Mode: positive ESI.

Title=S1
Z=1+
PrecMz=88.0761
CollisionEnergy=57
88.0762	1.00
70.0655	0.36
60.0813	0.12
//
Ion C4H10NO+, likely [M+H]+ of C4H9NO; structure open. Observed at 1.5 min.
Peaks: 60.0813 C3H10N+; 70.0655 C4H8N+; 88.0762 C4H10NO+ precursor
Candidates for C4H9NO [M+H]+, with the chance of each: 0.08 Isobutyramide, CC(C)C(N)=O; 0.05 2-(1-Aziridinyl)ethanol, OCCN1CC1; 0.03 pyrrolidin-3-ol, OC1CCNC1; 0.84 none of these

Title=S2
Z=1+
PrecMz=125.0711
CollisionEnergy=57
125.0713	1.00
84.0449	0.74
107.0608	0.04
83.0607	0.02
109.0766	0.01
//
The ion is C6H9N2O+. Observed at 1.5 min.
Peaks: 84.0449 C4H6NO+; 107.0608 C6H7N2+; 125.0713 C6H9N2O+ precursor

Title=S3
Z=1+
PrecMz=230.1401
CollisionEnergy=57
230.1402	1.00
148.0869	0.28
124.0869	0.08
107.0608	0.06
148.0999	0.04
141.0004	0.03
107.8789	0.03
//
Best ion formula, uncertain: C12H16N5+. Observed at 1.4 min.
Peaks: 107.0608 C6H7N2+; 124.0869 C6H10N3+; 148.0869 C8H10N3+; 148.0999 C9H12N2+•; 230.1402 C12H16N5+ precursor

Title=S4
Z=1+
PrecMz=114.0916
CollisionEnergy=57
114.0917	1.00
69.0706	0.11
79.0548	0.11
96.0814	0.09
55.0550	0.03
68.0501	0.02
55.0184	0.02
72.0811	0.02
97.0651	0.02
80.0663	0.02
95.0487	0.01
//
The ion is C6H12NO+. Observed at 1.5 min.
Peaks: 55.0184 C3H3O+; 55.0550 C4H7+; 68.0501 C4H6N+; 69.0706 C5H9+; 72.0811 C4H10N+; 79.0548 C6H7+; 96.0814 C6H10N+; 97.0651 C6H9O+; 114.0917 C6H12NO+ precursor

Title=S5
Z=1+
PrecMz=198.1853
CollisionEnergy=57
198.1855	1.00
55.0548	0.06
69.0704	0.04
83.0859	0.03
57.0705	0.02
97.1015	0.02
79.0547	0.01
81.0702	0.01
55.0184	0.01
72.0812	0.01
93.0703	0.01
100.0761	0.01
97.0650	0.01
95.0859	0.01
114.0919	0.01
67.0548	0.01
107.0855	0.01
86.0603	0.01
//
[M+H]+, C12H23NO, O=C1CCCCCCCCCCCN1, Azacyclotridecan-2-one [level 2] Alternative with the same formula: N-Octyl-2-pyrrolidone (CCCCCCCCN1CCCC1=O). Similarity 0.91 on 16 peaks. Observed at 1.5 min.
Peaks: 55.0548 C4H7+; 57.0705 C4H9+; 67.0548 C5H7+; 69.0704 C5H9+; 72.0812 C4H10N+; 79.0547 C6H7+; 81.0702 C6H9+; 83.0859 C6H11+; 86.0603 C4H8NO+; 93.0703 C7H9+; 95.0859 C7H11+; 97.0650 C6H9O+; 97.1015 C7H13+; 100.0761 C5H10NO+; 107.0855 C8H11+; 114.0919 C6H12NO+; 198.1855 C12H24NO+ precursor

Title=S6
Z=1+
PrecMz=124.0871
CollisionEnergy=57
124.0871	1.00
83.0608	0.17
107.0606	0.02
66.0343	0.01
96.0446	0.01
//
The ion is C6H10N3+. Observed at 1.4 min.
Peaks: 66.0343 C4H4N+; 83.0608 C4H7N2+; 107.0606 C6H7N2+; 124.0871 C6H10N3+ precursor

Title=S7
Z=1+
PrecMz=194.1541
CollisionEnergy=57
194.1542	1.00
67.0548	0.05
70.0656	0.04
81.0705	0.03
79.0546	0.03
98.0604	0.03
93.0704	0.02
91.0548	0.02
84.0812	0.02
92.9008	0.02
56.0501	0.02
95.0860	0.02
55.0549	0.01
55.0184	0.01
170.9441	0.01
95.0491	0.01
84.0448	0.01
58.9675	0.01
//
Ion C12H20NO+, likely [M+H]+ of C12H19NO; structure open. Observed at 1.5 min.
Peaks: 55.0184 C3H3O+; 55.0549 C4H7+; 56.0501 C3H6N+; 67.0548 C5H7+; 70.0656 C4H8N+; 79.0546 C6H7+; 81.0705 C6H9+; 84.0448 C4H6NO+; 84.0812 C5H10N+; 91.0548 C7H7+; 93.0704 C7H9+; 95.0491 C6H7O+; 95.0860 C7H11+; 98.0604 C5H8NO+; 194.1542 C12H20NO+ precursor
Candidates for C12H19NO [M+H]+, with the chance of each: 0.15 1-azatricyclo[7.3.1.05,13]tridecan-2-one, O=C1CCC2CCCC3CCCN1C32; 0.06 4-methyl-9-azatricyclo[7.3.0.03,5]dodecan-8-one, CC1C2CCC(=O)N3CCCC3CC12; 0.05 C=CCC1CCCC(=O)N2CCCC12; 0.74 none of these

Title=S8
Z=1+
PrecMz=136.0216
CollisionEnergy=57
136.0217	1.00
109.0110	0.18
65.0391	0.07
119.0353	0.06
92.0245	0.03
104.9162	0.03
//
The ion is C7H6NS+. Observed at 1.5 min.
Peaks: 65.0391 C5H5+; 109.0110 C6H5S+; 136.0217 C7H6NS+ precursor

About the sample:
MS platform: Thermo Q Exactive HF hybrid Orbitrap
Run type: blank
Study: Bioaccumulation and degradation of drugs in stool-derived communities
